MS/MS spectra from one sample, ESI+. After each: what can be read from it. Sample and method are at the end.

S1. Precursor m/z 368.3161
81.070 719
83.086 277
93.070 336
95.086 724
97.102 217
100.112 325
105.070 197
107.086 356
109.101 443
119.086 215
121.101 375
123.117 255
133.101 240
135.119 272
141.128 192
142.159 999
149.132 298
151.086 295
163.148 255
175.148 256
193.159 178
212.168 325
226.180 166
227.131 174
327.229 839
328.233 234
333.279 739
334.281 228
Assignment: Composition C22H42NO3+; not identified further. tR 5.5 min.
Peaks: 81.070 C6H9+; 83.086 C6H11+; 93.070 C7H9+; 95.086 C7H11+; 97.102 C7H13+; 105.070 C8H9+; 107.086 C8H11+; 109.101 C8H13+; 119.086 C9H11+; 123.117 C9H15+; 133.101 C10H13+; 141.128 C9H17O+; 149.132 C11H17+; 163.148 C12H19+; 175.148 C13H19+; 193.159 C13H21O+; 226.180 C13H24NO2+; 333.279 C22H37O2+ (H2O + NH3 lost)

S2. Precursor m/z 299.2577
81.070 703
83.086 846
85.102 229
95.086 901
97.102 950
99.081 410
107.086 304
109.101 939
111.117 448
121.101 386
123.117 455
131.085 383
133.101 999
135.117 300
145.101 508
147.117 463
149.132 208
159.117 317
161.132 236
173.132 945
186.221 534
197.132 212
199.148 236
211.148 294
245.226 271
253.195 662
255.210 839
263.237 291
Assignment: Composition C18H35O3+; not identified further. tR 5.4 min.
Peaks: 81.070 C6H9+; 83.086 C6H11+; 85.102 C6H13+; 95.086 C7H11+; 97.102 C7H13+; 99.081 C6H11O+; 107.086 C8H11+; 109.101 C8H13+; 111.117 C8H15+; 123.117 C9H15+; 131.085 C10H11+; 133.101 C10H13+; 135.117 C10H15+; 145.101 C11H13+; 147.117 C11H15+; 149.132 C11H17+; 159.117 C12H15+; 161.132 C12H17+; 245.226 C18H29+ (3 H2O lost); 263.237 C18H31O+ (2 H2O lost)

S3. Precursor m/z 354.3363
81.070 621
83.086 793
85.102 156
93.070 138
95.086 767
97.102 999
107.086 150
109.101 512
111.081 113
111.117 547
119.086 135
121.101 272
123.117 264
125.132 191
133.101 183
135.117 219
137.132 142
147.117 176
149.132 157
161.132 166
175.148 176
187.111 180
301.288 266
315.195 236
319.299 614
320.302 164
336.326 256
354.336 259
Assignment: Composition C22H44NO2+; not identified further. tR 5.7 min.
Peaks: 81.070 C6H9+; 83.086 C6H11+; 85.102 C6H13+; 93.070 C7H9+; 95.086 C7H11+; 97.102 C7H13+; 107.086 C8H11+; 109.101 C8H13+; 111.081 C7H11O+; 111.117 C8H15+; 119.086 C9H11+; 123.117 C9H15+; 125.132 C9H17+; 133.101 C10H13+; 135.117 C10H15+; 137.132 C10H17+; 147.117 C11H15+; 149.132 C11H17+; 161.132 C12H17+; 175.148 C13H19+; 301.288 C22H37+ (2 H2O + NH3 lost); 319.299 C22H39O+ (H2O + NH3 lost); 336.326 C22H42NO+ (H2O lost); 354.336 precursor

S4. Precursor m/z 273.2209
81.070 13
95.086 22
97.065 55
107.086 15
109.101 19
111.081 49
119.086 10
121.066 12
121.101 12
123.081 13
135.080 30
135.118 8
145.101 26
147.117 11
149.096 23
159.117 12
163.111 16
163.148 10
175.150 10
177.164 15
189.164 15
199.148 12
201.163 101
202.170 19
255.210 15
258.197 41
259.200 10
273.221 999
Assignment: Likely formula C19H28O ([M+H]+, ion C19H29O+). tR 5.7 min.
Peaks: 81.070 C6H9+; 95.086 C7H11+; 97.065 C6H9O+; 107.086 C8H11+; 109.101 C8H13+; 111.081 C7H11O+; 119.086 C9H11+; 123.081 C8H11O+; 135.080 C9H11O+; 145.101 C11H13+; 147.117 C11H15+; 149.096 C10H13O+; 159.117 C12H15+; 163.111 C11H15O+; 163.148 C12H19+; 177.164 C13H21+ (C6H8O lost); 189.164 C14H21+ (C5H8O lost); 199.148 C15H19+ (C4H10O lost); 201.163 C15H21+ (C4H8O lost); 255.210 C19H27+ (H2O lost); 258.197 C18H26O+•; 273.221 precursor

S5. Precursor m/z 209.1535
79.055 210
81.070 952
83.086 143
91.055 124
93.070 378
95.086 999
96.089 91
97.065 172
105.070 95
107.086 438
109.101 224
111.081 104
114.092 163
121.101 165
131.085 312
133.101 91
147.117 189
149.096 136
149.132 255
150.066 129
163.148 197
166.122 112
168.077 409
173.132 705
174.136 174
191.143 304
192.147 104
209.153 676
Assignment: Composition C13H21O2+; not identified further. tR 5.7 min.
Peaks: 79.055 C6H7+; 81.070 C6H9+; 83.086 C6H11+; 91.055 C7H7+; 93.070 C7H9+; 95.086 C7H11+; 97.065 C6H9O+; 105.070 C8H9+; 107.086 C8H11+; 109.101 C8H13+; 111.081 C7H11O+ (C6H10O lost); 131.085 C10H11+ (C3H10O2 lost); 133.101 C10H13+ (C3H8O2 lost); 147.117 C11H15+ (C2H6O2 lost); 149.096 C10H13O+ (C3H8O lost); 149.132 C11H17+ (C2H4O2 lost); 163.148 C12H19+ (CH2O2 lost); 173.132 C13H17+ (2 H2O lost); 191.143 C13H19O+ (H2O lost); 209.153 precursor

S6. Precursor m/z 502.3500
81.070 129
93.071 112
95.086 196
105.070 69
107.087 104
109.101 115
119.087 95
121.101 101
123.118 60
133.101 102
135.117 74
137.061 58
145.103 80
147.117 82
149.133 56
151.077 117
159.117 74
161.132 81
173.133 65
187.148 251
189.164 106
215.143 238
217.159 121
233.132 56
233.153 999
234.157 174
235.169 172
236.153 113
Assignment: Likely formula C30H44O5 ([M+NH4]+, ion C30H48NO5+). Likely class: Prenol lipids. tR 5.6 min.
Peaks: 81.070 C6H9+; 95.086 C7H11+; 105.070 C8H9+; 109.101 C8H13+; 133.101 C10H13+; 135.117 C10H15+; 147.117 C11H15+; 149.133 C11H17+; 159.117 C12H15+; 161.132 C12H17+; 173.133 C13H17+; 187.148 C14H19+; 189.164 C14H21+; 215.143 C15H19O+; 217.159 C15H21O+; 233.153 C15H21O2+; 235.169 C15H23O2+

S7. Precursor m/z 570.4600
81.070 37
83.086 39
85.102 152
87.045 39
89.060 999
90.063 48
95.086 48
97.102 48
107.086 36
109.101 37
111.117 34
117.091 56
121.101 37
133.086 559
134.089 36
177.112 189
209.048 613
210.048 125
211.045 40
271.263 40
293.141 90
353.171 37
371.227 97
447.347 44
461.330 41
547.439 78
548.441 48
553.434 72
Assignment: Likely formula C29H60O9 ([M+NH4]+, ion C29H64NO9+). Likely class: Organooxygen compounds. tR 5.6 min.
Structure candidates for C29H60O9 [M+NH4]+, most likely first: CCCCCCCCCCCCCOCCOCCOCCOCCOCCOCCOCCOCCO (0.30); CC(C)CCCCCCCCCCOCCOCCOCCOCCOCCOCCOCCOCCO (0.07); something else (0.63)
Peaks: 85.102 C6H13+; 89.060 C4H9O2+; 95.086 C7H11+; 97.102 C7H13+; 117.091 C6H13O2+; 133.086 C6H13O3+; 177.112 C8H17O4+; 211.045 C6H11O8+; 271.263 C17H35O2+; 371.227 C16H35O9+; 553.434 C29H61O9+ (NH3 lost)

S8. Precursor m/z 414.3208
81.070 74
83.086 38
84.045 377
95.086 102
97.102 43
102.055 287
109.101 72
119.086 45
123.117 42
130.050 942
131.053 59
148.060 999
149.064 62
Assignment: [M+H]+, C23H43NO5, CCCCCCCCCCCCCCCCCC(=O)NC(CCC(=O)O)C(=O)O, Glu-C18:0 [level 2] Branching and double-bond position are not determined by this spectrum. tR 5.6 min.
Peaks: 81.070 C6H9+; 83.086 C6H11+; 84.045 C4H6NO+; 95.086 C7H11+; 97.102 C7H13+; 102.055 C4H8NO2+; 109.101 C8H13+; 119.086 C9H11+; 123.117 C9H15+; 130.050 C5H8NO3+; 148.060 C5H10NO4+

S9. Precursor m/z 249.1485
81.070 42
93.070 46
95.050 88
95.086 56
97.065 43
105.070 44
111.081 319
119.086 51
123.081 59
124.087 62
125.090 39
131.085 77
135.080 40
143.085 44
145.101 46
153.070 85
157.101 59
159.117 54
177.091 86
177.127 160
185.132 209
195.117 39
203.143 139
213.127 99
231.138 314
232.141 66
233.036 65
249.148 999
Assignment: Likely formula C15H20O3 ([M+H]+, ion C15H21O3+). Likely class: Prenol lipids. tR 5.5 min.
Structure candidates for C15H20O3 [M+H]+, most likely first: Pterodonoic acid, C=C(C(=O)O)C1CCC2(C)CCC(=O)C(C)=C2C1 (0.22); Rupestonic acid, C=C(C(=O)O)C1CCC(C)C2CC(=O)C(C)=C2C1 (0.14); 2-oxoeremophila-1(10),11(13)-dien-12-oic acid, C=C(C(=O)O)C1CCC2=CC(=O)CC(C)C2(C)C1 (0.03); something else (0.61)
Peaks: 81.070 C6H9+; 93.070 C7H9+; 95.050 C6H7O+; 95.086 C7H11+; 97.065 C6H9O+; 105.070 C8H9+; 111.081 C7H11O+; 119.086 C9H11+; 123.081 C8H11O+; 131.085 C10H11+; 135.080 C9H11O+; 143.085 C11H11+; 145.101 C11H13+; 153.070 C12H9+ (C3H12O3 lost); 157.101 C12H13+ (C3H8O3 lost); 159.117 C12H15+ (C3H6O3 lost); 177.091 C11H13O2+ (C4H8O lost); 177.127 C12H17O+ (C3H4O2 lost); 185.132 C14H17+ (CH2O2 + H2O lost); 195.117 C15H15+ (3 H2O lost); 203.143 C14H19O+ (CH2O2 lost); 213.127 C15H17O+ (2 H2O lost); 231.138 C15H19O2+ (H2O lost); 249.148 precursor

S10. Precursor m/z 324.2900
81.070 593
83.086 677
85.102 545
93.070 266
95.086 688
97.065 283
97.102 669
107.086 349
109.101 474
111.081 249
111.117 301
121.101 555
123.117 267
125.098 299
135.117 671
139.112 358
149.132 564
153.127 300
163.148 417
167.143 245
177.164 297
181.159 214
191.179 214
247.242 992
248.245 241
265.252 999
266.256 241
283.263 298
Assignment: Composition C20H38NO2+; not identified further. tR 5.4 min.
Peaks: 81.070 C6H9+; 83.086 C6H11+; 85.102 C6H13+; 93.070 C7H9+; 95.086 C7H11+; 97.065 C6H9O+; 97.102 C7H13+; 107.086 C8H11+; 109.101 C8H13+; 111.081 C7H11O+; 111.117 C8H15+; 123.117 C9H15+; 135.117 C10H15+; 139.112 C9H15O+; 149.132 C11H17+; 153.127 C10H17O+; 163.148 C12H19+; 167.143 C11H19O+; 177.164 C13H21+; 181.159 C12H21O+; 191.179 C14H23+; 247.242 C18H31+ (C2H7NO2 lost); 265.252 C18H33O+ (C2H5NO lost); 283.263 C18H35O2+ (C2H3N lost)

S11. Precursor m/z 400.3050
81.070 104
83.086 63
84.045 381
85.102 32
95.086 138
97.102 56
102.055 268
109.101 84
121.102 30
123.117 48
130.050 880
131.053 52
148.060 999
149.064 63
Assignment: [M+H]+ of C22H41NO5; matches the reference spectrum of CCCCCCCCCCCCCCCCC(=O)NC(CCC(=O)O)C(=O)O. Chain, branch and double-bond positions are not determined. tR 5.5 min.
Peaks: 81.070 C6H9+; 83.086 C6H11+; 84.045 C4H6NO+; 85.102 C6H13+; 95.086 C7H11+; 97.102 C7H13+; 102.055 C4H8NO2+; 109.101 C8H13+; 123.117 C9H15+; 130.050 C5H8NO3+; 148.060 C5H10NO4+

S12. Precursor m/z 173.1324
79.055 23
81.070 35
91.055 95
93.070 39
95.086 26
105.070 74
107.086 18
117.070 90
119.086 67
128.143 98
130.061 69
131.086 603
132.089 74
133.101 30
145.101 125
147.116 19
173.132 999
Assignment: Composition C13H17+; not identified further. tR 5.8 min.
Peaks: 81.070 C6H9+ (C7H8 lost); 91.055 C7H7+ (C6H10 lost); 93.070 C7H9+ (C6H8 lost); 95.086 C7H11+ (C6H6 lost); 105.070 C8H9+ (C5H8 lost); 117.070 C9H9+ (C4H8 lost); 119.086 C9H11+ (C4H6 lost); 131.086 C10H11+ (C3H6 lost); 133.101 C10H13+ (C3H4 lost); 145.101 C11H13+ (C2H4 lost); 173.132 precursor

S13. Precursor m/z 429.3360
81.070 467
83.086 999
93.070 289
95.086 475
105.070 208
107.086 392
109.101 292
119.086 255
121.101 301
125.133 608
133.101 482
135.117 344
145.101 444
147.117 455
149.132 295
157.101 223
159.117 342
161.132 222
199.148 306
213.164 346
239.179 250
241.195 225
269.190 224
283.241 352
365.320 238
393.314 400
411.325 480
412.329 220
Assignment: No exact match. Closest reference: Ergosterol, CC(C)C(C)C=CC(C)C1CCC2C3=CC=C4CC(O)CCC4(C)C3CCC21C ([M+H]+ 397.3465), shifted by +31.9898 (+O2). So [M+H]+ of C28H44O3. The formula is firmer than the structure. tR 5.7 min.
Peaks: 81.070 C6H9+; 83.086 C6H11+; 93.070 C7H9+; 95.086 C7H11+; 105.070 C8H9+; 107.086 C8H11+; 109.101 C8H13+; 119.086 C9H11+; 125.133 C9H17+; 133.101 C10H13+; 135.117 C10H15+; 145.101 C11H13+; 147.117 C11H15+; 149.132 C11H17+; 157.101 C12H13+; 159.117 C12H15+; 161.132 C12H17+; 199.148 C15H19+; 213.164 C16H21+; 239.179 C18H23+; 411.325 C28H43O2+ (H2O lost)

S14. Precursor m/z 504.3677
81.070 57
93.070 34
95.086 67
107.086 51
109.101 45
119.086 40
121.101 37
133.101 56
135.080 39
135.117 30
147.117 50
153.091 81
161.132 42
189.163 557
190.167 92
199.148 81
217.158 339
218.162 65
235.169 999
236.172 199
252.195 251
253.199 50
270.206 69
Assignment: Composition C30H50NO5+; not identified further. Likely class: Prenol lipids. tR 5.8 min.
Peaks: 81.070 C6H9+; 95.086 C7H11+; 107.086 C8H11+; 109.101 C8H13+; 119.086 C9H11+; 133.101 C10H13+; 147.117 C11H15+; 153.091 C9H13O2+; 161.132 C12H17+; 189.163 C14H21+; 199.148 C15H19+; 217.158 C15H21O+; 235.169 C15H23O2+; 252.195 C15H26NO2+; 270.206 C15H28NO3+

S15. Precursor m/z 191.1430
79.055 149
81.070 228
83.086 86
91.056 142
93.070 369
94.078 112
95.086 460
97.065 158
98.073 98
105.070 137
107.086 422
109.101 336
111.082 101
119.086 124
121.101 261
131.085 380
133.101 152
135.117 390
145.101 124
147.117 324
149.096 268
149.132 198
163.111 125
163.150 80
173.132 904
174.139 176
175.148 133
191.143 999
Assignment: Composition C13H19O+; not identified further. tR 5.8 min.
Peaks: 79.055 C6H7+; 81.070 C6H9+; 83.086 C6H11+; 93.070 C7H9+ (C6H10O lost); 95.086 C7H11+ (C6H8O lost); 97.065 C6H9O+ (C7H10 lost); 105.070 C8H9+ (C5H10O lost); 107.086 C8H11+ (C5H8O lost); 109.101 C8H13+ (C5H6O lost); 119.086 C9H11+ (C4H8O lost); 131.085 C10H11+ (C3H8O lost); 133.101 C10H13+ (C3H6O lost); 135.117 C10H15+ (C3H4O lost); 145.101 C11H13+ (C2H6O lost); 147.117 C11H15+ (C2H4O lost); 149.096 C10H13O+ (C3H6 lost); 149.132 C11H17+ (C2H2O lost); 163.111 C11H15O+ (C2H4 lost); 173.132 C13H17+ (H2O lost); 191.143 precursor

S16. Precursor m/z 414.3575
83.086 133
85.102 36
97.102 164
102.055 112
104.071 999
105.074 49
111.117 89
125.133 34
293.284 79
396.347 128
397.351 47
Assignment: Composition C24H48NO4+; not identified further. Likely class: Carboxylic acids and derivatives. tR 5.7 min.
Peaks: 83.086 C6H11+; 97.102 C7H13+; 102.055 C4H8NO2+; 104.071 C4H10NO2+; 111.117 C8H15+; 293.284 C20H37O+; 396.347 C24H46NO3+ (H2O lost)

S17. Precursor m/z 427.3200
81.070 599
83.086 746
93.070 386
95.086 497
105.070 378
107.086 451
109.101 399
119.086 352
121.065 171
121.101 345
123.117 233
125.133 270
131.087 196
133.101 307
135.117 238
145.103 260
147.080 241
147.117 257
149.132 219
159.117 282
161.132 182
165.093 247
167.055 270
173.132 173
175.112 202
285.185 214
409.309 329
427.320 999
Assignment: Composition C28H43O3+; not identified further. Likely class: Steroids and steroid derivatives. tR 5.5 min.
Peaks: 81.070 C6H9+; 83.086 C6H11+; 93.070 C7H9+; 95.086 C7H11+; 105.070 C8H9+; 107.086 C8H11+; 109.101 C8H13+; 119.086 C9H11+; 121.065 C8H9O+; 123.117 C9H15+; 125.133 C9H17+; 133.101 C10H13+; 135.117 C10H15+; 147.080 C10H11O+; 147.117 C11H15+; 149.132 C11H17+; 159.117 C12H15+; 161.132 C12H17+; 173.132 C13H17+; 175.112 C12H15O+; 285.185 C19H25O2+; 427.320 precursor

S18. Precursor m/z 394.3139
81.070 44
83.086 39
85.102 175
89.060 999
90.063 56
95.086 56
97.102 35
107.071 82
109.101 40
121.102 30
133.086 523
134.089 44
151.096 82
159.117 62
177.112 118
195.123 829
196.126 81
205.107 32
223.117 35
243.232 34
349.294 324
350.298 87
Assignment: Likely formula C20H40O6 ([M+NH4]+, ion C20H44NO6+). Likely class: Carboxylic acids and derivatives. tR 5.6 min.
Structure candidates for C20H40O6 [M+NH4]+, most likely first: CCCCCCCCCCCOCCOCCOCCOCCOC=O (in silico) (0.11); CCCCCCCCC=COCCOCCOCCOCCOCCO (in silico) (0.03); something else (0.86)
Peaks: 81.070 C6H9+; 85.102 C6H13+; 89.060 C4H9O2+; 95.086 C7H11+; 107.071 C4H11O3+; 109.101 C8H13+; 133.086 C6H13O3+; 151.096 C6H15O4+; 159.117 C12H15+; 177.112 C8H17O4+; 195.123 C8H19O5+; 349.294 C19H41O5+ (CH3NO lost)

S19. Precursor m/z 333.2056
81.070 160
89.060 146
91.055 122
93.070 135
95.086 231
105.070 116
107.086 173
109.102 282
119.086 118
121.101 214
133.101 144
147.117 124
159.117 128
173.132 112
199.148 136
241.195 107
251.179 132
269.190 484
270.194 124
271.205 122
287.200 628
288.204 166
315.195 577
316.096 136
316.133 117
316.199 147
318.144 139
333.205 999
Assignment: Likely formula C20H28O4 ([M+H]+, ion C20H29O4+). tR 5.5 min.
Peaks: 81.070 C6H9+; 91.055 C7H7+; 93.070 C7H9+; 95.086 C7H11+; 105.070 C8H9+; 107.086 C8H11+; 109.102 C8H13+; 119.086 C9H11+; 133.101 C10H13+; 147.117 C11H15+; 159.117 C12H15+; 173.132 C13H17+; 199.148 C15H19+; 241.195 C18H25+ (C2H4O4 lost); 251.179 C19H23+ (CH6O4 lost); 269.190 C19H25O+ (CH2O2 + H2O lost); 271.205 C19H27O+ (CH2O3 lost); 287.200 C19H27O2+ (CH2O2 lost); 315.195 C20H27O3+ (H2O lost); 333.205 precursor

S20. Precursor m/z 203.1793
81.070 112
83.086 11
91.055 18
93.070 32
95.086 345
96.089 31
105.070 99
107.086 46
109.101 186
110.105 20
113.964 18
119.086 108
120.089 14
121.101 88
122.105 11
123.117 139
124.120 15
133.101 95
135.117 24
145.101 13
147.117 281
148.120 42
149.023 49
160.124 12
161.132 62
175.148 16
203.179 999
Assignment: Composition C15H23+; not identified further. tR 5.7 min.
Peaks: 81.070 C6H9+; 91.055 C7H7+; 93.070 C7H9+; 95.086 C7H11+; 105.070 C8H9+ (C7H14 lost); 107.086 C8H11+ (C7H12 lost); 109.101 C8H13+ (C7H10 lost); 119.086 C9H11+ (C6H12 lost); 123.117 C9H15+ (C6H8 lost); 133.101 C10H13+ (C5H10 lost); 135.117 C10H15+ (C5H8 lost); 147.117 C11H15+ (C4H8 lost); 161.132 C12H17+ (C3H6 lost); 175.148 C13H19+ (C2H4 lost); 203.179 precursor

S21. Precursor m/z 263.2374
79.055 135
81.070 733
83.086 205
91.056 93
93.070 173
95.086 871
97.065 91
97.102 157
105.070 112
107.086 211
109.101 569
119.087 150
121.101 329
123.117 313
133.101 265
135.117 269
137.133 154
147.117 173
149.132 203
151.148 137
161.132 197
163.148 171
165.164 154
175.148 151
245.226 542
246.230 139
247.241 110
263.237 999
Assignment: Composition C18H31O+; not identified further. Likely class: Fatty Acyls. May be an in-source fragment. tR 5.5 min.
Peaks: 79.055 C6H7+; 81.070 C6H9+; 83.086 C6H11+; 93.070 C7H9+; 95.086 C7H11+; 97.065 C6H9O+; 97.102 C7H13+; 105.070 C8H9+; 107.086 C8H11+; 109.101 C8H13+; 123.117 C9H15+; 133.101 C10H13+; 135.117 C10H15+; 137.133 C10H17+; 147.117 C11H15+; 149.132 C11H17+; 151.148 C11H19+; 161.132 C12H17+; 163.148 C12H19+; 165.164 C12H21+ (C6H10O lost); 175.148 C13H19+ (C5H12O lost); 245.226 C18H29+ (H2O lost); 263.237 precursor

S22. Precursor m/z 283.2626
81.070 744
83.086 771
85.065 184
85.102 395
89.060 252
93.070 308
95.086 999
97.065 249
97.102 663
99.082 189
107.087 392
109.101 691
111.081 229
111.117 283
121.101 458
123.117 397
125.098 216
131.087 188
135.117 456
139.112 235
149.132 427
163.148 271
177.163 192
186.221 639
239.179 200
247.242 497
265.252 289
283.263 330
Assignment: Tentative: FA 18:1 (C18H34O2, [M+H]+). (fatty acid). tR 5.6 min.
Peaks: 81.070 C6H9+; 83.086 C6H11+; 85.065 C5H9O+; 85.102 C6H13+; 93.070 C7H9+; 95.086 C7H11+; 97.065 C6H9O+; 97.102 C7H13+; 109.101 C8H13+; 111.081 C7H11O+; 111.117 C8H15+; 123.117 C9H15+; 135.117 C10H15+; 139.112 C9H15O+; 149.132 C11H17+; 247.242 C18H31+ (2 H2O lost); 265.252 C18H33O+ (H2O lost); 283.263 precursor

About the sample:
Study organism: Homo sapiens
Instrument: Q Exactive
Preparation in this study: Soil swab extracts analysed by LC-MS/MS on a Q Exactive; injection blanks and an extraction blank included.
This injection: setting: pine forest; health: pre rupture; time: 4 days since placement; treatment: corpse decomposition; material: soil beneath corpse left hip
Data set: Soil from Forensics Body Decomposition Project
Tags: Corpse, Swab, Decomposition
